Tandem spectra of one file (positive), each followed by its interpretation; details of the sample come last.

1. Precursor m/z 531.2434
85.0284[912] [C4H5O2+]
95.0855[399] [C7H11+]
97.0285[209] [C5H5O2+]
99.0441[245] [C5H7O2+]
103.0390[712] [C4H7O3+]
109.0284[160] [C6H5O2+]
123.0805[178] [C8H11O+]
127.0390[999] [C6H7O3+]
135.1169[143] [C10H15+]
145.0497[252] [C6H9O4+]
149.0962[622] [C10H13O+]
161.1326[109] [C12H17+]
189.1276[366] [C13H17O+]
207.1382[722] [C13H19O2+]
Identity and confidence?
The ion is C25H39O12+. Estimated probability 0.99. Eluted at 4.9 min.

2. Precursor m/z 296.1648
58.0651[999] [C3H8N+]
191.0856[128] [C15H11+]
219.0808[156] [C16H11O+ (loss of C3H11NO)]
251.1071[80] [C17H15O2+ (loss of C2H7N)]
Identity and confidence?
Likely formula C19H22NO2 ([M]+, ion C19H22NO2+). Estimated probability 0.98. Eluted at 4.9 min.
Ranked candidates for C19H22NO2 [M]+: 0.14 COc1ccc2c(c1O)-c1cccc3c1C(C2)[N+](C)(C)CC3; 0.12 COc1cc2c3c(c1O)-c1ccccc1CC3[N+](C)(C)CC2 (in silico); 0.08 Annonamine, COc1c(O)cc2c3c1-c1ccccc1CC3[N+](C)(C)CC2; 0.66 other

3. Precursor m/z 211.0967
67.0541[52] [C5H7+]
91.0544[130] [C7H7+]
95.0492[57] [C6H7O+]
105.0692[61] [C8H9+]
119.0493[133] [C8H7O+ (loss of C3H8O3)]
122.0364[76]
125.0600[51] [C7H9O2+ (loss of C4H6O2)]
137.0598[999] [C8H9O2+ (loss of C3H6O2)]
151.0757[61] [C9H11O2+ (loss of C2H4O2)]
155.0337[73] [C7H7O4+ (loss of C4H8)]
What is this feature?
The ion is C11H15O4+. Likely class: Phenols. Estimated probability 1.00. Eluted at 4.9 min.

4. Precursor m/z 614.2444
137.0596[455] [C8H9O2+]
147.0441[89] [C9H7O2+]
175.0392[308] [C10H7O3+]
179.0702[74] [C10H11O3+]
207.0655[999] [C11H11O4+]
211.0971[352] [C11H15O4+]
404.2700[63]
What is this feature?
The ion is C28H40NO14+. Estimated probability 0.92. Eluted at 5.0 min.
Ranked candidates for C28H36O14 [M+NH4]+: 0.20 COC(=O)C1=COC(OC2OC(COC(=O)C=Cc3cc(OC)c(O)c(OC)c3)C(O)C(O)C2O)C2C(CO)CCC12; 0.80 other

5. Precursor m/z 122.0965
53.0388[58] [C4H5+ (loss of C4H7N)]
62.9293[132]
78.9976[29]
79.0546[183] [C6H7+ (loss of C2H5N)]
81.0698[63] [C6H9+ (loss of C2H3N)]
107.0737[58] [C7H9N+•]
122.0972[999] [C8H12N+ precursor]
Identity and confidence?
The ion is C8H12N+. Estimated probability 1.00. Eluted at 5.1 min.

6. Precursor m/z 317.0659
62.0642[44]
121.0285[89] [C7H5O2+]
139.0390[226] [C7H7O3+]
151.0392[117] [C8H7O3+]
153.0184[478] [C7H5O4+]
165.0179[113] [C8H5O4+]
229.0500[131] [C13H9O4+ (loss of C3H4O3)]
257.0450[160] [C14H9O5+ (loss of C2H4O2)]
274.0482[159]
285.0396[179] [C15H9O6+ (loss of CH4O)]
302.0436[467]
317.0663[999] [C16H13O7+ precursor]
Annotation?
The ion is C16H13O7+. Likely class: Flavonoids. Estimated probability 1.00. Eluted at 5.2 min.

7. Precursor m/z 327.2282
95.0854[221] [C7H11+]
97.1011[129] [C7H13+]
140.1071[999] [C8H14NO+]
154.1229[78] [C9H16NO+]
157.1338[293] [C8H17N2O+]
318.8849[43]
Best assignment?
Likely formula C17H30N2O4 ([M+H]+, ion C17H31N2O4+). Estimated probability 0.80. Eluted at 5.2 min.

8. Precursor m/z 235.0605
68.9968[103] [C3HO2+]
137.0233[999] [C7H5O3+ (loss of C5H6O2)]
179.0340[452] [C9H7O4+ (loss of C3H4O)]
207.0290[174] [C10H7O5+ (loss of C2H4)]
Best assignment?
Likely formula C12H10O5 ([M+H]+, ion C12H11O5+). Likely class: Naphthalenes. Estimated probability 0.99. Eluted at 5.2 min.
Ranked candidates for C12H10O5 [M+H]+: 0.14 2-ethoxy-5,8-dihydroxynaphthalene-1,4-dione, CCOC1=CC(=O)c2c(O)ccc(O)c2C1=O (in silico); 0.86 other

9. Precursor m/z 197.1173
67.0540[160] [C5H7+]
79.0540[138] [C6H7+]
81.0696[138] [C6H9+]
91.0539[342] [C7H7+]
93.0696[445] [C7H9+]
95.0489[116] [C6H7O+]
105.0696[527] [C8H9+ (loss of C3H8O3)]
107.0853[999] [C8H11+ (loss of C3H6O3)]
109.1010[112] [C8H13+ (loss of C3H4O3)]
119.0855[122] [C9H11+ (loss of C2H6O3)]
133.1010[870] [C10H13+ (loss of CH2O2 + H2O)]
135.1167[214] [C10H15+ (loss of CH2O3)]
161.0961[167] [C11H13O+ (loss of 2 H2O)]
179.1068[199] [C11H15O2+ (loss of H2O)]
Best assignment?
Likely formula C11H16O3 ([M+H]+, ion C11H17O3+). Estimated probability 0.95. Eluted at 5.3 min.
Ranked candidates for C11H16O3 [M+H]+: 0.28 Loliolide, CC1(C)CC(O)CC2(C)OC(=O)C=C12; 0.09 9-ethyl-8-hydroxy-4-oxatricyclo[5.2.1.02,6]decan-3-one, CCC1C(O)C2CC1C1C(=O)OCC21; 0.07 8-hydroxy-5,5-dimethyl-4-oxatricyclo[5.2.1.02,6]decan-3-one, CC1(C)OC(=O)C2C3CC(O)C(C3)C21; 0.06 8-ethyl-9-hydroxy-4-oxatricyclo[5.2.1.02,6]decan-3-one, CCC1C(O)C2CC1C1COC(=O)C21; 0.50 other

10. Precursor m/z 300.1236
91.0539[42]
93.0697[90] [C7H9+]
117.0333[47]
121.0646[926] [C8H9O+ from *CCc1ccc(O)cc1]
135.0440[111] [C8H7O2+ from *C=Cc1ccc(O)c(O)c1]
145.0285[149] [C9H5O2+]
147.0441[125]
163.0390[999] [C9H7O3+ caffeoyl acylium]
Identity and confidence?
Neutral formula C17H17NO4 ([M+H]+); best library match n-trans-caffeoyltyramine, SMILES O=C(C=Cc1ccc(O)c(O)c1)NCCc1ccc(O)cc1. Class: Cinnamic acids and derivatives. Eluted at 5.3 min.

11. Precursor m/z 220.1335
55.9341[51]
94.0650[130] [C6H8N+]
95.0727[257]
106.0649[233] [C7H8N+]
122.0600[352] [C7H8NO+ (loss of C6H10O)]
123.0678[351] [C7H9NO+•]
134.0600[407] [C8H8NO+ (loss of C5H10O)]
150.0550[320] [C8H8NO2+ (loss of C5H10)]
151.0628[999] [C8H9NO2+•]
192.1388[246] [C12H18NO+ (loss of CO)]
220.1345[56] [C13H18NO2+ precursor]
What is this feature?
Likely formula C13H17NO2 ([M+H]+, ion C13H18NO2+). Estimated probability 0.73. Eluted at 5.3 min.

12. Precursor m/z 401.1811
73.0281[65] [C3H5O2+]
89.0594[128] [C4H9O2+]
91.0544[39]
93.0696[104] [C7H9+]
107.0853[232] [C8H11+]
133.0858[33]
135.1167[999] [C10H15+]
Annotation?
C19H29O9+ fits the precursor and fragments; [M+H]+ of C19H28O9. Structure not assigned. Eluted at 5.3 min.

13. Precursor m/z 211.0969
55.0542[80] [C4H7+]
67.0541[141] [C5H7+]
81.0698[176] [C6H9+]
91.0541[699] [C7H7+]
93.0699[81] [C7H9+]
95.0855[150] [C7H11+]
107.0854[93] [C8H11+]
109.0283[205] [C6H5O2+]
109.1012[265] [C8H13+]
119.0491[710] [C8H7O+ (loss of C3H8O3)]
137.0597[380] [C8H9O2+ (loss of C3H6O2)]
147.0440[185] [C9H7O2+ (loss of C2H8O2)]
155.0338[999] [C7H7O4+ (loss of C4H8)]
170.0576[325] [C8H10O4+•]
Best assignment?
Likely formula C11H14O4 ([M+H]+, ion C11H15O4+). Estimated probability 0.96. Eluted at 5.4 min.

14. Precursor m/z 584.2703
119.0491[124] [C8H7O+]
137.0597[139] [C8H9O2+]
147.0441[444] [C9H7O2+]
151.0752[94] [C9H11O2+]
154.0624[142] [C8H10O3+•]
163.0753[447] [C10H11O2+]
167.0702[151] [C9H11O3+]
170.0575[713] [C8H10O4+•]
179.0703[999] [C10H11O3+]
181.0860[83] [C10H13O3+]
195.1015[681] [C11H15O3+]
201.0906[77] [C13H13O2+]
211.0966[729] [C11H15O4+]
233.1175[77] [C14H17O3+]
Annotation?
Likely formula C28H38O12 ([M+NH4]+, ion C28H42NO12+). Estimated probability 0.99. Eluted at 5.5 min.

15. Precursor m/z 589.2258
192.0389[38]
216.0756[46]
217.0843[39]
379.1366[136] [C17H24NaO8+]
427.1725[999] [C22H28NaO7+]
589.2245[278] [C28H38NaO12+ precursor]
What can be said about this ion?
Likely formula C28H38O12 ([M+Na]+, ion C28H38NaO12+). Estimated probability 0.95. Eluted at 5.5 min.

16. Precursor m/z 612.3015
85.0282[76] [C4H5O2+]
119.0492[188] [C8H7O+]
131.0494[221] [C9H7O+]
137.0598[88] [C8H9O2+]
147.0442[505] [C9H7O2+]
151.0753[106] [C9H11O2+]
163.0755[198] [C10H11O2+]
167.0705[85] [C9H11O3+]
170.0577[948] [C8H10O4+•]
179.0707[999] [C10H11O3+]
195.1016[185] [C11H15O3+]
211.0970[798] [C11H15O4+]
221.1177[81] [C13H17O3+]
323.1290[136]
Which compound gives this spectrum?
Likely formula C30H42O12 ([M+NH4]+, ion C30H46NO12+). Estimated probability 0.97. Eluted at 5.5 min.

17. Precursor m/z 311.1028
58.0651[999] [C3H8N+]
59.0684[182]
208.0845[31]
218.0690[113] [C11H10N2O3+•]
248.0796[39]
Best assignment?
Level 4: C17H14N2O4 | [M+H]+. Eluted at 5.5 min.

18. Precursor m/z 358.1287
131.0490[169] [C9H7O+]
147.0445[269] [C9H7O2+]
159.0444[186] [C10H7O2+]
177.0547[227] [C10H9O3+]
188.0468[353] [C11H8O3+•]
193.0500[315] [C10H9O4+]
194.0575[880] [C10H10O4+•]
205.0498[999] [C11H9O4+]
206.0575[564] [C11H10O4+•]
225.0911[185] [C15H13O2+]
253.0865[643] [C16H13O3+]
281.0800[155] [C17H13O4+ (loss of C2H7NO2)]
298.0839[203] [C17H14O5+•]
341.1030[571]
What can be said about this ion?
The ion is C19H20NO6+. Estimated probability 0.94. Eluted at 5.6 min.

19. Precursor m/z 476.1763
69.0333[330] [C4H5O+]
81.0332[285] [C5H5O+]
85.0282[999] [C4H5O2+]
87.0074[348] [C3H3O3+]
97.0282[488] [C5H5O2+]
99.0439[273] [C5H7O2+]
105.0180[291] [C3H5O4+]
109.0282[462] [C6H5O2+]
127.0389[654] [C6H7O3+]
147.0440[218] [C9H7O2+]
159.0289[334] [C6H7O5+]
170.0576[372] [C8H10O4+•]
179.0705[404] [C10H11O3+]
211.0967[288] [C11H15O4+]
Which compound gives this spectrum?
Level 4: C20H26O12 | [M+NH4]+. Eluted at 5.7 min.

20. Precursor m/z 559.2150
185.0426[32]
192.0390[199] [C8H9NaO4+•]
233.0783[196] [C11H14NaO4+]
349.1256[825] [C16H22NaO7+]
397.1625[999] [C21H26NaO6+]
559.2153[629] [C27H36NaO11+ precursor]
Identity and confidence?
Likely formula C27H36O11 ([M+Na]+, ion C27H36NaO11+). Estimated probability 0.99. Eluted at 5.8 min.
Ranked candidates for C27H36O11 [M+Na]+: 0.16 COc1cc(CC(C)Oc2c(OC)cc(C=CCO)cc2OC)ccc1OC1OC(CO)C(O)C(O)C1O (in silico); 0.84 other

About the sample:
Sample origin: Piper
Mass spectrometer: Orbitrap ID-X
Preparation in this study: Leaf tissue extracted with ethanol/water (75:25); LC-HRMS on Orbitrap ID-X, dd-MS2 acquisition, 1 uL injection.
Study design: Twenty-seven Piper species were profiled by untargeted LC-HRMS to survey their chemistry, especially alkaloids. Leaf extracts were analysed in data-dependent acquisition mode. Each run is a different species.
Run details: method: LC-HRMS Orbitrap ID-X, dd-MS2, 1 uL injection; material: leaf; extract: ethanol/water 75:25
Study: Piper Plants LC-HRMS Screening
Accession: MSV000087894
